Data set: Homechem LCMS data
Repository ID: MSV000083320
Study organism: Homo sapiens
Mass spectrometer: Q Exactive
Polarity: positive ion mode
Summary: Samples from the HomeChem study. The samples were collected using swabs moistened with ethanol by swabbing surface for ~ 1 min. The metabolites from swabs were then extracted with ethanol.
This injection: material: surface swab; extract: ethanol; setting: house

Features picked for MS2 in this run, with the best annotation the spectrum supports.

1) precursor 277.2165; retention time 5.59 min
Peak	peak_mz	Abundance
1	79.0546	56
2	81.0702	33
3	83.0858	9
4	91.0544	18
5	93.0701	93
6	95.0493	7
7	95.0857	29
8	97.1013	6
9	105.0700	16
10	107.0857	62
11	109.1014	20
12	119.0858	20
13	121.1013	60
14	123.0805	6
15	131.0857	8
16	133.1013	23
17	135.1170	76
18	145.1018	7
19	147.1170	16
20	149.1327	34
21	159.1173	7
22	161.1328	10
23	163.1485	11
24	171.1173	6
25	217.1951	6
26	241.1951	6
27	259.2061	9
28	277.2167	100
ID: The ion is C18H29O2+.
Peak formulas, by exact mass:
  m/z 79.0546 C6H7+
  m/z 81.0702 C6H9+
  m/z 83.0858 C6H11+
  m/z 91.0544 C7H7+
  m/z 93.0701 C7H9+
  m/z 95.0493 C6H7O+
  m/z 95.0857 C7H11+
  m/z 97.1013 C7H13+
  m/z 105.0700 C8H9+
  m/z 107.0857 C8H11+
  m/z 109.1014 C8H13+
  m/z 119.0858 C9H11+
  m/z 121.1013 C9H13+
  m/z 123.0805 C8H11O+
  m/z 131.0857 C10H11+
  m/z 133.1013 C10H13+
  m/z 135.1170 C10H15+
  m/z 145.1018 C11H13+
  m/z 147.1170 C11H15+
  m/z 149.1327 C11H17+
  m/z 159.1173 C12H15+
  m/z 161.1328 C12H17+
  m/z 163.1485 C12H19+
  m/z 217.1951 C16H25+
  m/z 241.1951 C18H25+
  m/z 259.2061 C18H27O+
  m/z 277.2167 C18H29O2+ precursor

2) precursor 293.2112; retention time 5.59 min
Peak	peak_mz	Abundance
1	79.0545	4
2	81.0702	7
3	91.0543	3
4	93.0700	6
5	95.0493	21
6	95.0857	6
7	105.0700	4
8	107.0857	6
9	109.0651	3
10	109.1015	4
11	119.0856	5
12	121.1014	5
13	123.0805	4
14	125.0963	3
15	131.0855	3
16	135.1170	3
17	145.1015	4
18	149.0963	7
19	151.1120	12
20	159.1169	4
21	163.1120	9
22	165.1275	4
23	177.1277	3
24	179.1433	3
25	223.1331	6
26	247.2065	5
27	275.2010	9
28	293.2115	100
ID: The ion is C18H29O3+.
Peak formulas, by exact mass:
  m/z 79.0545 C6H7+
  m/z 81.0702 C6H9+
  m/z 91.0543 C7H7+
  m/z 93.0700 C7H9+
  m/z 95.0493 C6H7O+
  m/z 95.0857 C7H11+
  m/z 105.0700 C8H9+
  m/z 107.0857 C8H11+
  m/z 109.0651 C7H9O+
  m/z 109.1015 C8H13+
  m/z 119.0856 C9H11+
  m/z 121.1014 C9H13+
  m/z 123.0805 C8H11O+
  m/z 125.0963 C8H13O+
  m/z 131.0855 C10H11+
  m/z 135.1170 C10H15+
  m/z 145.1015 C11H13+
  m/z 149.0963 C10H13O+
  m/z 151.1120 C10H15O+
  m/z 159.1169 C12H15+
  m/z 163.1120 C11H15O+
  m/z 165.1275 C11H17O+
  m/z 177.1277 C12H17O+
  m/z 179.1433 C12H19O+
  m/z 223.1331 C13H19O3+
  m/z 247.2065 C17H27O+
  m/z 275.2010 C18H27O2+
  m/z 293.2115 C18H29O3+ precursor

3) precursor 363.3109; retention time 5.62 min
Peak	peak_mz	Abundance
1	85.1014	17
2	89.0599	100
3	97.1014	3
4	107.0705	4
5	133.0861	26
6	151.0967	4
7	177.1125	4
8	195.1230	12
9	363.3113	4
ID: The ion is C20H43O5+.
Peak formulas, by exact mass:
  m/z 85.1014 C6H13+
  m/z 151.0967 C6H15O4+
  m/z 195.1230 C8H19O5+
  m/z 363.3113 C20H43O5+ precursor

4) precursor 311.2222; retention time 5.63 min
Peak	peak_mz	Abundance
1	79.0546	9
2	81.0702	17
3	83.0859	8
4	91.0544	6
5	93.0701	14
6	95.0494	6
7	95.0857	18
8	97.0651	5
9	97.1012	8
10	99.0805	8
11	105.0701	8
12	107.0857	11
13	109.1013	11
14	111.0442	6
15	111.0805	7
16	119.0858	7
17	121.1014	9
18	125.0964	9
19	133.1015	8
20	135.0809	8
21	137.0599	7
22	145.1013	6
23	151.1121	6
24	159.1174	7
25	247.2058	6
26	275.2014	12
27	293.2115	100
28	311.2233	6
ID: The ion is C18H31O4+.
Peak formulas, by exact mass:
  m/z 79.0546 C6H7+
  m/z 81.0702 C6H9+
  m/z 83.0859 C6H11+
  m/z 91.0544 C7H7+
  m/z 93.0701 C7H9+
  m/z 95.0494 C6H7O+
  m/z 95.0857 C7H11+
  m/z 97.0651 C6H9O+
  m/z 97.1012 C7H13+
  m/z 99.0805 C6H11O+
  m/z 105.0701 C8H9+
  m/z 107.0857 C8H11+
  m/z 109.1013 C8H13+
  m/z 111.0442 C6H7O2+
  m/z 111.0805 C7H11O+
  m/z 119.0858 C9H11+
  m/z 121.1014 C9H13+
  m/z 125.0964 C8H13O+
  m/z 133.1015 C10H13+
  m/z 135.0809 C9H11O+
  m/z 137.0599 C8H9O2+
  m/z 145.1013 C11H13+
  m/z 151.1121 C10H15O+
  m/z 159.1174 C12H15+
  m/z 247.2058 C17H27O+
  m/z 275.2014 C18H27O2+
  m/z 293.2115 C18H29O3+
  m/z 311.2233 C18H31O4+ precursor

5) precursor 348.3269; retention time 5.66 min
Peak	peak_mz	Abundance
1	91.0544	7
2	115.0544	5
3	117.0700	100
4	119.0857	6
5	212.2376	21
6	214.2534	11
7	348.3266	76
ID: The ion is C23H42NO+.
Peak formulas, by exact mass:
  m/z 91.0544 C7H7+
  m/z 115.0544 C9H7+
  m/z 117.0700 C9H9+
  m/z 119.0857 C9H11+
  m/z 212.2376 C14H30N+
  m/z 214.2534 C14H32N+
  m/z 348.3266 C23H42NO+ precursor

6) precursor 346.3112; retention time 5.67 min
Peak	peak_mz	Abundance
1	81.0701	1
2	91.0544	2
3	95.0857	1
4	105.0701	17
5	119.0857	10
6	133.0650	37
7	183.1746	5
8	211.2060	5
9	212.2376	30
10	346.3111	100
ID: C23H40NO+; most likely C23H40NO as [M]+. No structure assigned.
Peak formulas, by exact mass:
  m/z 91.0544 C7H7+
  m/z 105.0701 C8H9+
  m/z 119.0857 C9H11+
  m/z 133.0650 C9H9O+
  m/z 183.1746 C12H23O+
  m/z 211.2060 C14H27O+
  m/z 212.2376 C14H30N+
  m/z 346.3111 C23H40NO+ precursor
Chance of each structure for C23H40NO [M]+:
  CCCCCCCCCCCC[N+](C)(C)Cc1ccc(C(C)=O)cc1 (in silico): 0.18
  other: 0.82

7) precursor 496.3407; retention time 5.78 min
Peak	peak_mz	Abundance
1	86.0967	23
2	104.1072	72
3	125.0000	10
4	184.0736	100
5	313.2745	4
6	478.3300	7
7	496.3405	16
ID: Level 3: LPC 16:0 | C24H50NO7P | [M+H]+.
Peak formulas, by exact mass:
  m/z 86.0967 C5H12N+
  m/z 104.1072 C5H14NO+
  m/z 125.0000 C2H6O4P+
  m/z 184.0736 C5H15NO4P+
  m/z 478.3300 C24H49NO6P+
  m/z 496.3405 C24H51NO7P+ precursor

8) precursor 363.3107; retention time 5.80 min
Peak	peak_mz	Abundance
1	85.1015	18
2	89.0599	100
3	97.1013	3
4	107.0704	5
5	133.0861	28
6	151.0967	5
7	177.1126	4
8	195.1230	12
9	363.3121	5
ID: The ion is C20H43O5+.
Peak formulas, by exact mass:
  m/z 85.1015 C6H13+
  m/z 107.0704 C4H11O3+
  m/z 151.0967 C6H15O4+
  m/z 195.1230 C8H19O5+
  m/z 363.3121 C20H43O5+ precursor

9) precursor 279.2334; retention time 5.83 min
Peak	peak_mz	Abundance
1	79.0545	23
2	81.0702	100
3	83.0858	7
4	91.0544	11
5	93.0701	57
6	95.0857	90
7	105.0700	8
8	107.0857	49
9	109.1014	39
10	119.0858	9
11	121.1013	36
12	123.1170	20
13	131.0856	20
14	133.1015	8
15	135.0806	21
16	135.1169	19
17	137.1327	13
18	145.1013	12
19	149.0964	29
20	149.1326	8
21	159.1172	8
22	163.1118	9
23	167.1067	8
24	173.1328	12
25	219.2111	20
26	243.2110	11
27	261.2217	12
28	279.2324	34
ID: The ion is C18H31O2+.
Peak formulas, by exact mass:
  m/z 79.0545 C6H7+
  m/z 81.0702 C6H9+
  m/z 83.0858 C6H11+
  m/z 91.0544 C7H7+
  m/z 93.0701 C7H9+
  m/z 95.0857 C7H11+
  m/z 105.0700 C8H9+
  m/z 107.0857 C8H11+
  m/z 109.1014 C8H13+
  m/z 119.0858 C9H11+
  m/z 121.1013 C9H13+
  m/z 123.1170 C9H15+
  m/z 131.0856 C10H11+
  m/z 133.1015 C10H13+
  m/z 135.0806 C9H11O+
  m/z 135.1169 C10H15+
  m/z 137.1327 C10H17+
  m/z 145.1013 C11H13+
  m/z 149.0964 C10H13O+
  m/z 149.1326 C11H17+
  m/z 163.1118 C11H15O+
  m/z 167.1067 C10H15O2+
  m/z 219.2111 C16H27+
  m/z 243.2110 C18H27+
  m/z 261.2217 C18H29O+
  m/z 279.2324 C18H31O2+ precursor

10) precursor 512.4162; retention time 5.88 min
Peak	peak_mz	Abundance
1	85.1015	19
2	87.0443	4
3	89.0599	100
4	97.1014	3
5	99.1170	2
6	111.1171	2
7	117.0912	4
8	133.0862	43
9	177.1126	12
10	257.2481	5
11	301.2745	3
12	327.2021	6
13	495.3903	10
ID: The ion is C26H58NO8+.
Peak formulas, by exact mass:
  m/z 85.1015 C6H13+
  m/z 89.0599 C4H9O2+
  m/z 117.0912 C6H13O2+
  m/z 133.0862 C6H13O3+
  m/z 177.1126 C8H17O4+
  m/z 257.2481 C16H33O2+
  m/z 327.2021 C14H31O8+
  m/z 495.3903 C26H55O8+

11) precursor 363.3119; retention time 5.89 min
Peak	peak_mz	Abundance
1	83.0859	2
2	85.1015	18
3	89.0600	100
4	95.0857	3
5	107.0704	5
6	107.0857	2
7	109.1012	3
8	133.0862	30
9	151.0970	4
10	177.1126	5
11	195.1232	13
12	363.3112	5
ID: The ion is C20H43O5+.
Peak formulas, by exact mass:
  m/z 85.1015 C6H13+
  m/z 107.0704 C4H11O3+
  m/z 151.0970 C6H15O4+
  m/z 195.1232 C8H19O5+
  m/z 363.3112 C20H43O5+ precursor

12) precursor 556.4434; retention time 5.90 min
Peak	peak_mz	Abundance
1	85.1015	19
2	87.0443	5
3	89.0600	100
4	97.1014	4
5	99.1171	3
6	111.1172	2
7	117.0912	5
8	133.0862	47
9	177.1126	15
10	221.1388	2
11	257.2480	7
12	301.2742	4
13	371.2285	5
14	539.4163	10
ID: The ion is C28H62NO9+.
Peak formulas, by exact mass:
  m/z 85.1015 C6H13+
  m/z 87.0443 C4H7O2+
  m/z 89.0600 C4H9O2+
  m/z 117.0912 C6H13O2+
  m/z 133.0862 C6H13O3+
  m/z 177.1126 C8H17O4+
  m/z 257.2480 C16H33O2+
  m/z 371.2285 C16H35O9+
  m/z 539.4163 C28H59O9+

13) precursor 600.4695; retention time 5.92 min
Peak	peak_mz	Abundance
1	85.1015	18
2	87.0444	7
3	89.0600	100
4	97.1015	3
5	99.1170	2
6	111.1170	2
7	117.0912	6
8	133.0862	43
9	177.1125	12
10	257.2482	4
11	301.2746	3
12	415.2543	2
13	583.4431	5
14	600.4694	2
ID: The ion is C30H66NO10+.
Peak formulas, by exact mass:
  m/z 85.1015 C6H13+
  m/z 87.0444 C4H7O2+
  m/z 89.0600 C4H9O2+
  m/z 117.0912 C6H13O2+
  m/z 133.0862 C6H13O3+
  m/z 177.1125 C8H17O4+
  m/z 257.2482 C16H33O2+
  m/z 583.4431 C30H63O10+
  m/z 600.4694 C30H66NO10+ precursor

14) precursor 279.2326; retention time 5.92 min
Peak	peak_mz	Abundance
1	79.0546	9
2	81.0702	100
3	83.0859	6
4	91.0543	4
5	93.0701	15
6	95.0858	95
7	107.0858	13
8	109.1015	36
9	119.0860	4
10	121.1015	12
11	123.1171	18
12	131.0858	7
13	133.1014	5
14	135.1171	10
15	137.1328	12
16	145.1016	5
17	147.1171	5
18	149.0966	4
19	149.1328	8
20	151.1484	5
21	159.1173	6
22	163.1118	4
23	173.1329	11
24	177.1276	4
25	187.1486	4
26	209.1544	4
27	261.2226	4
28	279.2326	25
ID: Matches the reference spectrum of FA 18:3: C18H30O2, ion [M+H]+. The chain is known only by its carbons and double bonds.
Peak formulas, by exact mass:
  m/z 79.0546 C6H7+
  m/z 81.0702 C6H9+
  m/z 83.0859 C6H11+
  m/z 91.0543 C7H7+
  m/z 93.0701 C7H9+
  m/z 95.0858 C7H11+
  m/z 107.0858 C8H11+
  m/z 109.1015 C8H13+
  m/z 119.0860 C9H11+
  m/z 121.1015 C9H13+
  m/z 123.1171 C9H15+
  m/z 131.0858 C10H11+
  m/z 133.1014 C10H13+
  m/z 135.1171 C10H15+
  m/z 137.1328 C10H17+
  m/z 145.1016 C11H13+
  m/z 147.1171 C11H15+
  m/z 149.0966 C10H13O+
  m/z 149.1328 C11H17+
  m/z 151.1484 C11H19+
  m/z 163.1118 C11H15O+
  m/z 177.1276 C12H17O+
  m/z 209.1544 C13H21O2+
  m/z 261.2226 C18H29O+
  m/z 279.2326 C18H31O2+ precursor

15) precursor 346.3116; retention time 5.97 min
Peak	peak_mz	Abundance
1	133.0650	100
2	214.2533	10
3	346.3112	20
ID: The ion is C23H40NO+.
Peak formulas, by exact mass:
  m/z 133.0650 C9H9O+
  m/z 214.2533 C14H32N+
  m/z 346.3112 C23H40NO+ precursor

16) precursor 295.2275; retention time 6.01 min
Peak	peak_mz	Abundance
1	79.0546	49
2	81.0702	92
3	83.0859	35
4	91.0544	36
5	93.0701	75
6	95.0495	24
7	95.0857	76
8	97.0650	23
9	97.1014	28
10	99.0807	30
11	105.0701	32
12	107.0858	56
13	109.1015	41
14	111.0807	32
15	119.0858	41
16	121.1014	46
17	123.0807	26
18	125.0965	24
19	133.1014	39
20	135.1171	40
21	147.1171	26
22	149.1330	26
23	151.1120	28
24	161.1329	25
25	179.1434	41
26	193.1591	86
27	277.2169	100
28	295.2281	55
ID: The ion is C18H31O3+.
Peak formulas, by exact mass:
  m/z 79.0546 C6H7+
  m/z 81.0702 C6H9+
  m/z 83.0859 C6H11+
  m/z 91.0544 C7H7+
  m/z 93.0701 C7H9+
  m/z 95.0495 C6H7O+
  m/z 95.0857 C7H11+
  m/z 97.0650 C6H9O+
  m/z 97.1014 C7H13+
  m/z 99.0807 C6H11O+
  m/z 105.0701 C8H9+
  m/z 107.0858 C8H11+
  m/z 109.1015 C8H13+
  m/z 111.0807 C7H11O+
  m/z 119.0858 C9H11+
  m/z 121.1014 C9H13+
  m/z 123.0807 C8H11O+
  m/z 125.0965 C8H13O+
  m/z 133.1014 C10H13+
  m/z 135.1171 C10H15+
  m/z 147.1171 C11H15+
  m/z 149.1330 C11H17+
  m/z 151.1120 C10H15O+
  m/z 161.1329 C12H17+
  m/z 179.1434 C12H19O+
  m/z 193.1591 C13H21O+
  m/z 277.2169 C18H29O2+
  m/z 295.2281 C18H31O3+ precursor

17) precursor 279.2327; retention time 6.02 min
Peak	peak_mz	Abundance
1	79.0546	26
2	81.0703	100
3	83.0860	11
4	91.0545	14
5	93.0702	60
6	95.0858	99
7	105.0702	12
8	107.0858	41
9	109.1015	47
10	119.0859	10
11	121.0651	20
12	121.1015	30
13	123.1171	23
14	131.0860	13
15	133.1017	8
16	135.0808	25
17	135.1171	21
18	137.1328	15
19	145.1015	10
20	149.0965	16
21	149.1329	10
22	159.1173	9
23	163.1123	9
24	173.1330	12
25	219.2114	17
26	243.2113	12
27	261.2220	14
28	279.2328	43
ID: The ion is C18H31O2+.
Peak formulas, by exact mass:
  m/z 79.0546 C6H7+
  m/z 81.0703 C6H9+
  m/z 83.0860 C6H11+
  m/z 91.0545 C7H7+
  m/z 93.0702 C7H9+
  m/z 95.0858 C7H11+
  m/z 105.0702 C8H9+
  m/z 107.0858 C8H11+
  m/z 109.1015 C8H13+
  m/z 119.0859 C9H11+
  m/z 121.0651 C8H9O+
  m/z 121.1015 C9H13+
  m/z 123.1171 C9H15+
  m/z 131.0860 C10H11+
  m/z 133.1017 C10H13+
  m/z 135.0808 C9H11O+
  m/z 135.1171 C10H15+
  m/z 137.1328 C10H17+
  m/z 145.1015 C11H13+
  m/z 149.0965 C10H13O+
  m/z 149.1329 C11H17+
  m/z 163.1123 C11H15O+
  m/z 219.2114 C16H27+
  m/z 243.2113 C18H27+
  m/z 261.2220 C18H29O+
  m/z 279.2328 C18H31O2+ precursor

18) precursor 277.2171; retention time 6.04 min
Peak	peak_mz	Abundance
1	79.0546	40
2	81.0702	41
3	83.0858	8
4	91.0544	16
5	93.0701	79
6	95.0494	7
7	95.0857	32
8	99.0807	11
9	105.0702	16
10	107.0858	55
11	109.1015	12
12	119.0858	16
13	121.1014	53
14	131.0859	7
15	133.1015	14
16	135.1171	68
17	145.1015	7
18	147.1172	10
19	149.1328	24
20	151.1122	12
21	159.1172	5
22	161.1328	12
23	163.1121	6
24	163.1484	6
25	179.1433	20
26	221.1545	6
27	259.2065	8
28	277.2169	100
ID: The ion is C18H29O2+.
Peak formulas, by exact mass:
  m/z 79.0546 C6H7+
  m/z 81.0702 C6H9+
  m/z 83.0858 C6H11+
  m/z 91.0544 C7H7+
  m/z 93.0701 C7H9+
  m/z 95.0494 C6H7O+
  m/z 95.0857 C7H11+
  m/z 99.0807 C6H11O+
  m/z 105.0702 C8H9+
  m/z 107.0858 C8H11+
  m/z 109.1015 C8H13+
  m/z 119.0858 C9H11+
  m/z 121.1014 C9H13+
  m/z 131.0859 C10H11+
  m/z 133.1015 C10H13+
  m/z 135.1171 C10H15+
  m/z 145.1015 C11H13+
  m/z 147.1172 C11H15+
  m/z 149.1328 C11H17+
  m/z 151.1122 C10H15O+
  m/z 159.1172 C12H15+
  m/z 161.1328 C12H17+
  m/z 163.1121 C11H15O+
  m/z 163.1484 C12H19+
  m/z 179.1433 C12H19O+
  m/z 221.1545 C14H21O2+
  m/z 259.2065 C18H27O+
  m/z 277.2169 C18H29O2+ precursor

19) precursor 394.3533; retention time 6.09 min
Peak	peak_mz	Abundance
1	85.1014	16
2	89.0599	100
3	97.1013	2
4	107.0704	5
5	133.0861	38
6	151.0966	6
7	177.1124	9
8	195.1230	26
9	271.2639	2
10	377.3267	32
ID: C21H48NO5+; most likely C21H44O5 as [M+NH4]+. No structure assigned.
Peak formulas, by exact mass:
  m/z 85.1014 C6H13+
  m/z 107.0704 C4H11O3+
  m/z 151.0966 C6H15O4+
  m/z 195.1230 C8H19O5+
  m/z 377.3267 C21H45O5+
Chance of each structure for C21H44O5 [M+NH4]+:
  2-[2-[2-(2-tridecoxyethoxy)ethoxy]ethoxy]ethanol, CCCCCCCCCCCCCOCCOCCOCCOCCO: 0.13
  2-[2-[2-(2-tridecan-7-yloxyethoxy)ethoxy]ethoxy]ethanol, CCCCCCC(CCCCCC)OCCOCCOCCOCCO: 0.06
  CCCCCCCCCCCC(C)OCCOCCOCCOCCO (in silico): 0.04
  other: 0.77

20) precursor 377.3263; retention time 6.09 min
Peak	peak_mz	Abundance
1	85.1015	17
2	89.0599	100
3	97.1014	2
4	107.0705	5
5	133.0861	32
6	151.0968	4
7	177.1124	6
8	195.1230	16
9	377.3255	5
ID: C21H45O5+; most likely C21H44O5 as [M+H]+. No structure assigned. Likely class: Organooxygen compounds.
Peak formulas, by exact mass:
  m/z 85.1015 C6H13+
  m/z 107.0705 C4H11O3+
  m/z 151.0968 C6H15O4+
  m/z 195.1230 C8H19O5+
  m/z 377.3255 C21H45O5+ precursor
Chance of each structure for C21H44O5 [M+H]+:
  2-[2-[2-(2-tridecoxyethoxy)ethoxy]ethoxy]ethanol, CCCCCCCCCCCCCOCCOCCOCCOCCO: 0.43
  2-[2-[2-[2-(11-methyldodecoxy)ethoxy]ethoxy]ethoxy]ethanol, CC(C)CCCCCCCCCCOCCOCCOCCOCCO: 0.05
  other: 0.52

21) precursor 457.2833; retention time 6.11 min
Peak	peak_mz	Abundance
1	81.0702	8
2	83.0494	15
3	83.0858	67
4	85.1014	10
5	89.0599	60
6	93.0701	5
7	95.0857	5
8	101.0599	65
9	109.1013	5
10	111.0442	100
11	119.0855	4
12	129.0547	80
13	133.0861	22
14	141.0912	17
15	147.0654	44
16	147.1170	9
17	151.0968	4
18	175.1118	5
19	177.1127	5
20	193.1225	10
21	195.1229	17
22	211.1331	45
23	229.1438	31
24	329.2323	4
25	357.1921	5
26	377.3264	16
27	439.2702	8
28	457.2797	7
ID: The ion is C21H45O8S+. This ion alone may not settle the call.
Peak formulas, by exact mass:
  m/z 81.0702 C6H9+
  m/z 83.0494 C5H7O+
  m/z 83.0858 C6H11+
  m/z 85.1014 C6H13+
  m/z 89.0599 C4H9O2+
  m/z 93.0701 C7H9+
  m/z 95.0857 C7H11+
  m/z 101.0599 C5H9O2+
  m/z 109.1013 C8H13+
  m/z 111.0442 C6H7O2+
  m/z 119.0855 C9H11+
  m/z 129.0547 C6H9O3+
  m/z 133.0861 C6H13O3+
  m/z 141.0912 C8H13O2+
  m/z 147.0654 C6H11O4+
  m/z 147.1170 C11H15+
  m/z 151.0968 C6H15O4+
  m/z 175.1118 C12H15O+
  m/z 177.1127 C8H17O4+
  m/z 193.1225 C12H17O2+
  m/z 195.1229 C8H19O5+
  m/z 211.1331 C12H19O3+
  m/z 229.1438 C12H21O4+
  m/z 329.2323 C18H33O5+
  m/z 377.3264 C21H45O5+
  m/z 457.2797 C21H45O8S+ precursor

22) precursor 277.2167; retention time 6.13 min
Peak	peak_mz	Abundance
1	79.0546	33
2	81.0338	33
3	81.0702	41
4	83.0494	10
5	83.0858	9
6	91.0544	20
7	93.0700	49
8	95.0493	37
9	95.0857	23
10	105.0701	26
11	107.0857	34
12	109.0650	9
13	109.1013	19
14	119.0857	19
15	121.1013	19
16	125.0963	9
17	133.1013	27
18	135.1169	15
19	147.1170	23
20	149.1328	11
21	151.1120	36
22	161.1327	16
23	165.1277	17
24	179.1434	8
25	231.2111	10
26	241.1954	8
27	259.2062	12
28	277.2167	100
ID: The ion is C18H29O2+.
Peak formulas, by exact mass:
  m/z 79.0546 C6H7+
  m/z 81.0338 C5H5O+
  m/z 81.0702 C6H9+
  m/z 83.0494 C5H7O+
  m/z 83.0858 C6H11+
  m/z 91.0544 C7H7+
  m/z 93.0700 C7H9+
  m/z 95.0493 C6H7O+
  m/z 95.0857 C7H11+
  m/z 105.0701 C8H9+
  m/z 107.0857 C8H11+
  m/z 109.0650 C7H9O+
  m/z 109.1013 C8H13+
  m/z 119.0857 C9H11+
  m/z 121.1013 C9H13+
  m/z 125.0963 C8H13O+
  m/z 133.1013 C10H13+
  m/z 135.1169 C10H15+
  m/z 147.1170 C11H15+
  m/z 149.1328 C11H17+
  m/z 151.1120 C10H15O+
  m/z 161.1327 C12H17+
  m/z 165.1277 C11H17O+
  m/z 179.1434 C12H19O+
  m/z 231.2111 C17H27+
  m/z 241.1954 C18H25+
  m/z 259.2062 C18H27O+
  m/z 277.2167 C18H29O2+ precursor
